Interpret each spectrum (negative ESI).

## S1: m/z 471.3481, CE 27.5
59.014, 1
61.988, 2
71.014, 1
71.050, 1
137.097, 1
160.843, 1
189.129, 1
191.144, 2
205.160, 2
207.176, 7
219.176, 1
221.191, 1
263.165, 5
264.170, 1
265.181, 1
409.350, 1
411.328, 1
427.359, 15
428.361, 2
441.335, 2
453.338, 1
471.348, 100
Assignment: The ion is C30H47O4-.

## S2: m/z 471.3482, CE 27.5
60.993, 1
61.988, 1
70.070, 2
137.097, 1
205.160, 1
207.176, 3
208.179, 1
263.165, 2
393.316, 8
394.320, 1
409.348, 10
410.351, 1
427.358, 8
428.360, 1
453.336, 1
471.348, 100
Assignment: The ion is C30H47O4-. Likely class: Prenol lipids.

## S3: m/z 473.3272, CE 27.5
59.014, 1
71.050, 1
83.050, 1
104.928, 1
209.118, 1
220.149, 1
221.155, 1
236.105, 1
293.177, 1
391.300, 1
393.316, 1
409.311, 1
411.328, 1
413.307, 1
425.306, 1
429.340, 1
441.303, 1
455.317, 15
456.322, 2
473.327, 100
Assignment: The ion is C29H45O5-.

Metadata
Species named by the depositors: Quercus aliena var. acutiserrata
Instrument: Q Exactive
Project: Reference metabolome of Quercus aliena var. acutiserrata, several tissues, redundant spectra removed
